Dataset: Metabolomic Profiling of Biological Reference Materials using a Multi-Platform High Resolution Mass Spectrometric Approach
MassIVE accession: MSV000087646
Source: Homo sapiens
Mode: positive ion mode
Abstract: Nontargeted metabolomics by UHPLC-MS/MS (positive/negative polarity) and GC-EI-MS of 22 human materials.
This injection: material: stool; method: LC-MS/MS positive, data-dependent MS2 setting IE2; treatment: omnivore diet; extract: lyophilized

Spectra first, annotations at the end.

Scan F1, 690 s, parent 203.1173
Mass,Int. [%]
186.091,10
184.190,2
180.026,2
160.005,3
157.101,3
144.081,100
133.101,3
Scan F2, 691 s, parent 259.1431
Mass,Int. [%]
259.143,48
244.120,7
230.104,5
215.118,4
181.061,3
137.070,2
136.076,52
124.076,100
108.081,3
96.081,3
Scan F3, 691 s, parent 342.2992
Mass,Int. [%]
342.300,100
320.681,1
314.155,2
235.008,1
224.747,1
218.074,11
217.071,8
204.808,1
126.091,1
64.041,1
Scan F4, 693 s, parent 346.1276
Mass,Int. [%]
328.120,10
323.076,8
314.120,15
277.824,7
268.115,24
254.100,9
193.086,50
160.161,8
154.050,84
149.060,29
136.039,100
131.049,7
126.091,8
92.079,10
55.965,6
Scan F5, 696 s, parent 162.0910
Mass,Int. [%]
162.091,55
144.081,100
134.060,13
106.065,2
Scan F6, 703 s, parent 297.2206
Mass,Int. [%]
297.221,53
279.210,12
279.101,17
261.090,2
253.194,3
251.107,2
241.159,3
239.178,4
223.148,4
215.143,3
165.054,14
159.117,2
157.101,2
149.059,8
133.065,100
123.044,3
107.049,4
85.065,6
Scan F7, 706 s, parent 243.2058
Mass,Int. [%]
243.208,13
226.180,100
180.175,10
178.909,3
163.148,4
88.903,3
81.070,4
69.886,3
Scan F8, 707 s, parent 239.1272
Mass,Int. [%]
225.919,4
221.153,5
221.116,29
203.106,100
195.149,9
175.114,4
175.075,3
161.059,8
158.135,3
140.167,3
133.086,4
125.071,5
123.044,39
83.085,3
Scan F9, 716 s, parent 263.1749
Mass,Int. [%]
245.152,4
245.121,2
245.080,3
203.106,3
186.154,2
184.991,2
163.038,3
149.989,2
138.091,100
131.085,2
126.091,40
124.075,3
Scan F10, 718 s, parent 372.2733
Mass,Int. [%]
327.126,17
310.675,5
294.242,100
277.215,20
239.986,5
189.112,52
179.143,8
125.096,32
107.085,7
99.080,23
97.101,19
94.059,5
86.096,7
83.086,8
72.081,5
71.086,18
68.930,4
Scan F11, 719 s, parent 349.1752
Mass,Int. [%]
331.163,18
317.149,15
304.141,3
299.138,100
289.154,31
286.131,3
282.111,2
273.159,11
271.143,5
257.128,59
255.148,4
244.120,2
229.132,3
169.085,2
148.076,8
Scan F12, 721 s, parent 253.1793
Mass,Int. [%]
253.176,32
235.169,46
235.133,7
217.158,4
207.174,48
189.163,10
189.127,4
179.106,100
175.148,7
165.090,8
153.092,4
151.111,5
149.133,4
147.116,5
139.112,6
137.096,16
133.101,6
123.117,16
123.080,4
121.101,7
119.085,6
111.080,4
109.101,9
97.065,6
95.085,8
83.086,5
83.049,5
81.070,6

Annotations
F1 (203.1173): Ion C12H15N2O+, likely [M+H]+ of C12H14N2O; structure open. Likely class: Indoles and derivatives. Estimated probability 0.96.
Peaks: 144.081 C10H10N+ loss of C2H5NO; 186.091 C12H12NO+ loss of NH3
Ranked candidates for C12H14N2O [M+H]+: N-Acetyltryptamine, CC(=O)NCCc1c[nH]c2ccccc12: 0.19; none of these: 0.81
F2 (259.1431): Best formula C15H18N2O2 as [M+H]+; not identified further.
Peaks: 124.076 C7H10NO+ loss of C8H9NO; 136.076 C8H10NO+ loss of C7H9NO; 259.143 C15H19N2O2+ precursor
F3 (342.2992): Not annotated.
F4 (346.1276): Ion C18H20NO6+, likely [M+H]+ of C18H19NO6; structure open. Likely class: Benzene and substituted derivatives.
Peaks: 126.091 C7H12NO+; 131.049 C9H7O+; 136.039 C7H6NO2+; 149.060 C9H9O2+ loss of C9H11NO4; 154.050 C7H8NO3+ loss of C11H12O3; 193.086 C11H13O3+ loss of C7H7NO3
F5 (162.0910): Ion C10H12NO+, likely [M+H]+ of C10H11NO; structure open.
Peaks: 134.060 C8H8NO+ loss of C2H4; 144.081 C10H10N+ loss of H2O; 162.091 C10H12NO+ precursor
Ranked candidates for C10H11NO [M+H]+: Indole-3-ethanol, OCCc1c[nH]c2ccccc12: 0.16; 6-methyl-2,3-dihydro-1H-quinolin-4-one, Cc1ccc2c(c1)C(=O)CCN2: 0.04; none of these: 0.80
F6 (297.2206): Best ion formula, uncertain: C21H29O+. Estimated probability 0.84.
Peaks: 85.065 C5H9O+; 107.049 C7H7O+ loss of C14H22; 133.065 C9H9O+ loss of C12H20; 279.210 C21H27+ loss of H2O; 297.221 C21H29O+ precursor
F7 (243.2058): Ion C13H27N2O2+, likely [M+H]+ of C13H26N2O2; structure open. Likely class: Fatty Acyls. Estimated probability 0.86.
Peaks: 180.175 C12H22N+ loss of CH5NO2; 226.180 C13H24NO2+ loss of NH3; 243.208 C13H27N2O2+ precursor
Ranked candidates for C13H26N2O2 [M+H]+: tridecanediamide, NC(=O)CCCCCCCCCCCC(N)=O: 0.39; none of these: 0.61
F8 (239.1272): Ion C13H19O4+, likely [M+H]+ of C13H18O4; structure open.
Peaks: 123.044 C7H7O2+ loss of C6H12O2; 161.059 C10H9O2+ loss of C3H10O2; 203.106 C13H15O2+ loss of 2 H2O; 221.116 C13H17O3+ loss of H2O
Ranked candidates for C13H18O4 [M+H]+: 7-(3,5-dihydroxyphenyl)heptanoic acid, O=C(O)CCCCCCc1cc(O)cc(O)c1 (in silico): 0.19; none of these: 0.81
F9 (263.1749): The ion is C15H23N2O2+.
Peaks: 126.091 C7H12NO+ loss of C8H11NO; 138.091 C8H12NO+ loss of C7H11NO
F10 (372.2733): Best ion formula, uncertain: C20H38NO5+. Estimated probability 0.85.
Peaks: 71.086 C5H11+; 72.081 C4H10N+; 83.086 C6H11+; 86.096 C5H12N+; 97.101 C7H13+; 99.080 C6H11O+; 107.085 C8H11+; 125.096 C8H13O+; 179.143 C12H19O+ loss of C8H19NO4; 189.112 C9H17O4+ loss of C11H21NO; 277.215 C18H29O2+ loss of C2H9NO3; 294.242 C18H32NO2+ loss of C2H6O3
F11 (349.1752): Ion C18H25N2O5+, likely [M+H]+ of C18H24N2O5; structure open.
Peaks: 148.076 C9H10NO+; 257.128 C15H17N2O2+ loss of C3H8O3; 271.143 C16H19N2O2+ loss of C2H6O3; 273.159 C16H21N2O2+ loss of C2H4O3; 289.154 C16H21N2O3+ loss of C2H4O2; 299.138 C17H19N2O3+ loss of CH6O2; 317.149 C17H21N2O4+ loss of CH4O
F12 (253.1793): Ion C15H25O3+, likely [M+H]+ of C15H24O3; structure open.
Peaks: 81.070 C6H9+ loss of C9H16O3; 83.049 C5H7O+ loss of C10H18O2; 83.086 C6H11+ loss of C9H14O3; 95.085 C7H11+ loss of C8H14O3; 97.065 C6H9O+ loss of C9H16O2; 109.101 C8H13+ loss of C7H12O3; 119.085 C9H11+ loss of C6H14O3; 121.101 C9H13+ loss of C6H12O3; 123.117 C9H15+ loss of C6H10O3; 133.101 C10H13+ loss of C5H12O3; 137.096 C9H13O+ loss of C6H12O2; 139.112 C9H15O+ loss of C6H10O2; 147.116 C11H15+ loss of C4H10O3; 151.111 C10H15O+ loss of C5H10O2; 165.090 C10H13O2+ loss of C5H12O; 175.148 C13H19+ loss of C2H6O3; 179.106 C11H15O2+ loss of C4H10O; 189.127 C13H17O+ loss of C2H8O2; 189.163 C14H21+ loss of CH2O2 + H2O; 207.174 C14H23O+ loss of CH2O2; 217.158 C15H21O+ loss of 2 H2O; 235.169 C15H23O2+ loss of H2O
